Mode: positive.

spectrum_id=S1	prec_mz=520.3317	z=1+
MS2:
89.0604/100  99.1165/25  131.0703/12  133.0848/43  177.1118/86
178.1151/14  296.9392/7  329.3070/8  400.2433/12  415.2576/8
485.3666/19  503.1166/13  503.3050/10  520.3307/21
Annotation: [M+NH4]+ of C22H46O12: undecaethylene glycol, OCCOCCOCCOCCOCCOCCOCCOCCOCCOCCOCCO, or an isomer much like it. Likely class: Organooxygen compounds. Confidence 0.92. Retention time: 6.6 min.
Ranked candidates for C22H46O12 [M+NH4]+: undecaethylene glycol, OCCOCCOCCOCCOCCOCCOCCOCCOCCOCCOCCO (0.45); none of these (0.55)

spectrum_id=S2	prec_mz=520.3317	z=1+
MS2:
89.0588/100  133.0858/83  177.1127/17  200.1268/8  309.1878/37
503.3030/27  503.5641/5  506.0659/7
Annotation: [M+NH4]+ of C22H46O12: undecaethylene glycol, OCCOCCOCCOCCOCCOCCOCCOCCOCCOCCOCCO, or an isomer much like it. Likely class: Organooxygen compounds. Confidence 0.93. Retention time: 6.7 min.
Ranked candidates for C22H46O12 [M+NH4]+: undecaethylene glycol, OCCOCCOCCOCCOCCOCCOCCOCCOCCOCCOCCO (0.46); none of these (0.54)

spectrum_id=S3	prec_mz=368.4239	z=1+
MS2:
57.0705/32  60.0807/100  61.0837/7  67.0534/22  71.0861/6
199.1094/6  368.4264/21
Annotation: Likely formula C25H54N ([M]+, ion C25H54N+). Likely class: Organonitrogen compounds. Confidence 0.92. Retention time: 6.7 min.
Ranked candidates for C25H54N [M]+: docosyl(trimethyl)azanium, CCCCCCCCCCCCCCCCCCCCCC[N+](C)(C)C (0.62); none of these (0.38)

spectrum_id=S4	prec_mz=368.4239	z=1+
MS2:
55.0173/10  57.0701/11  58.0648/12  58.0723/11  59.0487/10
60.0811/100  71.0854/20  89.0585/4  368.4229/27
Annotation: Likely formula C25H54N ([M]+, ion C25H54N+). Likely class: Organonitrogen compounds. Confidence 0.93. Retention time: 6.8 min.
Ranked candidates for C25H54N [M]+: docosyl(trimethyl)azanium, CCCCCCCCCCCCCCCCCCCCCC[N+](C)(C)C (0.62); none of these (0.38)

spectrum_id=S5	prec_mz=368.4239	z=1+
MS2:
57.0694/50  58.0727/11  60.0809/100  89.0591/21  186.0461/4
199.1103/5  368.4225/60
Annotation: Fragment formulas: 60.0809 C3H10N+, 57.0694 C4H9+. Likely formula C25H54N ([M]+, ion C25H54N+). Likely class: Organonitrogen compounds. Confidence 0.91. Retention time: 6.9 min.
Ranked candidates for C25H54N [M]+: docosyl(trimethyl)azanium, CCCCCCCCCCCCCCCCCCCCCC[N+](C)(C)C (0.61); none of these (0.39)

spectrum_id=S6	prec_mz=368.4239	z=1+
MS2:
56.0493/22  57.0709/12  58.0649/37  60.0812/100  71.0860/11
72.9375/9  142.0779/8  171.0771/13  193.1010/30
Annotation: Peaks explained: 71.0860 C5H11+, 60.0812 C3H10N+, 58.0649 C3H8N+. Likely formula C25H54N ([M]+, ion C25H54N+). Likely class: Organonitrogen compounds. Confidence 0.90. Retention time: 6.9 min.
Ranked candidates for C25H54N [M]+: docosyl(trimethyl)azanium, CCCCCCCCCCCCCCCCCCCCCC[N+](C)(C)C (0.61); none of these (0.39)

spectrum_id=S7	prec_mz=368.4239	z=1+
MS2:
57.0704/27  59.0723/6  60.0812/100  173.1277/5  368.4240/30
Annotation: Likely formula C25H54N ([M]+, ion C25H54N+). Likely class: Organonitrogen compounds. Confidence 0.93. Retention time: 6.9 min.
Ranked candidates for C25H54N [M]+: docosyl(trimethyl)azanium, CCCCCCCCCCCCCCCCCCCCCC[N+](C)(C)C (0.63); none of these (0.37)

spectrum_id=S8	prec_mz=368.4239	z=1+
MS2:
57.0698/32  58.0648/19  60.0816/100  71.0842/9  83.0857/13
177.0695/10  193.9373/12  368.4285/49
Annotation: Likely formula C25H54N ([M]+, ion C25H54N+). Likely class: Organonitrogen compounds. Confidence 0.93. Retention time: 6.9 min.
Ranked candidates for C25H54N [M]+: docosyl(trimethyl)azanium, CCCCCCCCCCCCCCCCCCCCCC[N+](C)(C)C (0.62); none of these (0.38)

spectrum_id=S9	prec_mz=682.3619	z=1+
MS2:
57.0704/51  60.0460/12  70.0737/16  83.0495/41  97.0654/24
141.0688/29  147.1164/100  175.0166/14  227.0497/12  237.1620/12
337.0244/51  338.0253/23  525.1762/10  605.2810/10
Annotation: Assigned ions: 237.1620 C10H22FN2O3+, 147.1164 C11H15+, 141.0688 C11H9+, 97.0654 C6H9O+, 83.0495 C5H7O+, 57.0704 C4H9+. Level 4: C37H44FN9O3 | [M+H]+. Retention time: 7.1 min.

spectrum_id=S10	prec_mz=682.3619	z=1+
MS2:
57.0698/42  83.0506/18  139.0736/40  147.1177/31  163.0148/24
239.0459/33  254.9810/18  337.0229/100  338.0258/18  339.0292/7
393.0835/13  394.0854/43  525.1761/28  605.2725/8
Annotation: No confident match or formula. Retention time: 7.1 min.

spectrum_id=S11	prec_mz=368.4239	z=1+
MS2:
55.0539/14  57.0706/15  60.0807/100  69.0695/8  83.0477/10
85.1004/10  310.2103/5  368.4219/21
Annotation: Likely formula C25H54N ([M]+, ion C25H54N+). Likely class: Organonitrogen compounds. Confidence 0.91. Retention time: 7.2 min.
Ranked candidates for C25H54N [M]+: docosyl(trimethyl)azanium, CCCCCCCCCCCCCCCCCCCCCC[N+](C)(C)C (0.61); none of these (0.39)

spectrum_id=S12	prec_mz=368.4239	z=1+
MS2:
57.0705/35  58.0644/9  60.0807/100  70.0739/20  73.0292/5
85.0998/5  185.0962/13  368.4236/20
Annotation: Likely formula C25H54N ([M]+, ion C25H54N+). Likely class: Organonitrogen compounds. Confidence 0.92. Retention time: 7.2 min.
Ranked candidates for C25H54N [M]+: docosyl(trimethyl)azanium, CCCCCCCCCCCCCCCCCCCCCC[N+](C)(C)C (0.62); none of these (0.38)

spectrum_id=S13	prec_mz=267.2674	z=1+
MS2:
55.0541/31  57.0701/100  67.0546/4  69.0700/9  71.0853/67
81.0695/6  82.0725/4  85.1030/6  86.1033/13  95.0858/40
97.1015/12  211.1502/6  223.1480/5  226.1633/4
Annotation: The ion is C18H35O+. Likely class: Fatty Acyls. Confidence 1.00. Retention time: 7.6 min.

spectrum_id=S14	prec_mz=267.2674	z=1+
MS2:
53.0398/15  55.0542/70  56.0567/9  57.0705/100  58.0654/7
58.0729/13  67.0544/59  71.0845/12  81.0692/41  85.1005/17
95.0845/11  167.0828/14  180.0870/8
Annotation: The ion is C18H35O+. Confidence 1.00. Retention time: 7.6 min.

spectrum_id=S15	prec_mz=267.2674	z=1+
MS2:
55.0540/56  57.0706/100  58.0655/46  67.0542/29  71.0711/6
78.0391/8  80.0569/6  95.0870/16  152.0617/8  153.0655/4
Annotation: Main product ions: 67.0542 C5H7+, 57.0706 C4H9+, 55.0540 C4H7+. The ion is C18H35O+. Confidence 1.00. Retention time: 7.6 min.

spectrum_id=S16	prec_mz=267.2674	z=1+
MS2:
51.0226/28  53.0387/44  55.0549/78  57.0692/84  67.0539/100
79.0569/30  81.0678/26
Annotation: Peaks explained: 67.0539 C5H7+, 57.0692 C4H9+, 55.0549 C4H7+, 53.0387 C4H5+. The ion is C18H35O+. Confidence 1.00. Retention time: 7.6 min.

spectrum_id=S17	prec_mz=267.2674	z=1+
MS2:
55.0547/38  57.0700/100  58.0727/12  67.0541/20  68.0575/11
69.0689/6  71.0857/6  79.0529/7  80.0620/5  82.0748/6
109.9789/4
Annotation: The ion is C18H35O+. Confidence 1.00. Retention time: 7.6 min.

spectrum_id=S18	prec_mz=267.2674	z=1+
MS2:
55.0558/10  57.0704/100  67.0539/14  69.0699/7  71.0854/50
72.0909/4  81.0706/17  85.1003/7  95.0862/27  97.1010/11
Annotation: The ion is C18H35O+. Likely class: Fatty Acyls. Confidence 1.00. Retention time: 7.6 min.

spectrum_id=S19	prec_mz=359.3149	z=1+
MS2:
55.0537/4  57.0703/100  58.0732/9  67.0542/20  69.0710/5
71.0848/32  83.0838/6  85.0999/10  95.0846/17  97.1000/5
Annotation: Level 3: C21H42O4 | [M+H]+ | MG 18:0 or isomer. Compound class: monoacylglycerol. Retention time: 7.6 min.

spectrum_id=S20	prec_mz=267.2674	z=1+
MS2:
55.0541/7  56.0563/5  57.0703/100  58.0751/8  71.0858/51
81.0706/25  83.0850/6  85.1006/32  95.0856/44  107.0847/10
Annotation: Fragment formulas: 95.0856 C7H11+, 71.0858 C5H11+, 57.0703 C4H9+. The ion is C18H35O+. Likely class: Fatty Acyls. Confidence 1.00. Retention time: 7.7 min.

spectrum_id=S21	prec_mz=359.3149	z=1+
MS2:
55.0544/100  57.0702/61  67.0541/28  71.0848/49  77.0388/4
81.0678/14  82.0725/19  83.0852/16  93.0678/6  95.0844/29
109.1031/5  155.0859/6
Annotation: Tentative: MG 18:0 (C21H42O4, [M+H]+). The spectrum gives chain length, not branching or attachment site. Belongs to monoacylglycerol. Retention time: 7.7 min.

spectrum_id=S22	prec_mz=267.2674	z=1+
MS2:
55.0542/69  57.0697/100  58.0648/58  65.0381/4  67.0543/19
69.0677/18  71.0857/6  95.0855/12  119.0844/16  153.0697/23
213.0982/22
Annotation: The ion is C18H35O+. Confidence 1.00. Retention time: 7.7 min.

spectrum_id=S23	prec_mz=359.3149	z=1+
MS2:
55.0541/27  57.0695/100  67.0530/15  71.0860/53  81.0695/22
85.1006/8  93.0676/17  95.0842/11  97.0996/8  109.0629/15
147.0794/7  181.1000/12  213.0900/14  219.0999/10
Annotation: Lipid MG 18:0 (C21H42O4, [M+H]+); chains and positions are not fixed. Confidence 0.92. Retention time: 7.7 min.

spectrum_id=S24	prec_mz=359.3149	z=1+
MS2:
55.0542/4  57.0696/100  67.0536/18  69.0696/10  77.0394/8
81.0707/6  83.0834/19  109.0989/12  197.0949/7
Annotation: Main product ions: 81.0707 C6H9+, 69.0696 C5H9+, 67.0536 C5H7+, 57.0696 C4H9+. Tentative: MG 18:0 (C21H42O4, [M+H]+). (monoacylglycerol). Retention time: 7.7 min.

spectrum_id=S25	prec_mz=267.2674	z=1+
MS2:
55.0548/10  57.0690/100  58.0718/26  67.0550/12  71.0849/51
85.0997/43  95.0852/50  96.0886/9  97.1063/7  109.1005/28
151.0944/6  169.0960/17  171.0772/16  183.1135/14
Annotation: The ion is C18H35O+. Likely class: Fatty Acyls. Confidence 1.00. Retention time: 7.7 min.

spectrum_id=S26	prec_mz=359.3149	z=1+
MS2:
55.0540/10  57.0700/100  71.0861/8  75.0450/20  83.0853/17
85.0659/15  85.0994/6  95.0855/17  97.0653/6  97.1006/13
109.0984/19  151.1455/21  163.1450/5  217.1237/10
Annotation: Lipid MG 18:0 (C21H42O4, [M+H]+); chains and positions are not fixed. Confidence 0.90. Retention time: 7.7 min.

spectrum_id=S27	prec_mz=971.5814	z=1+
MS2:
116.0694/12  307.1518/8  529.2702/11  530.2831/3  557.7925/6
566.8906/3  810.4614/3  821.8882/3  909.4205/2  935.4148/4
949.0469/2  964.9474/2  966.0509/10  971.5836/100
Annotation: No confident match or formula. Retention time: 8.4 min.

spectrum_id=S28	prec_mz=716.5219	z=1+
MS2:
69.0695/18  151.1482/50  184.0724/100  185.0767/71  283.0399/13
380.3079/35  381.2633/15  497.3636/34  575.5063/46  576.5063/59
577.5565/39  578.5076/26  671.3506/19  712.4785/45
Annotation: The ion is C39H75NO8P+. Likely class: Glycerophospholipids. Confidence 1.00. Retention time: 8.6 min.

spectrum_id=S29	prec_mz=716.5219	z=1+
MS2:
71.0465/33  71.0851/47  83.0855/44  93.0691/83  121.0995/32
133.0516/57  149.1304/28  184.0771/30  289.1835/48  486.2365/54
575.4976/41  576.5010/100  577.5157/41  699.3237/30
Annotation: Fragment formulas: 576.5010 C36H66NO4+, 93.0691 C7H9+, 71.0851 C5H11+. The ion is C39H75NO8P+. Likely class: Glycerophospholipids. Confidence 1.00. Retention time: 8.6 min.

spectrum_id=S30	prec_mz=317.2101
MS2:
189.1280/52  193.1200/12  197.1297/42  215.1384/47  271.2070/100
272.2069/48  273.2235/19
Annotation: Unassigned. Retention time: 8.7 min.

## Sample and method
Instrument: 6545 Q-TOF LC/MS
Run type: blank
Method: Agilent 6545 Q-TOF LC/MS
Study: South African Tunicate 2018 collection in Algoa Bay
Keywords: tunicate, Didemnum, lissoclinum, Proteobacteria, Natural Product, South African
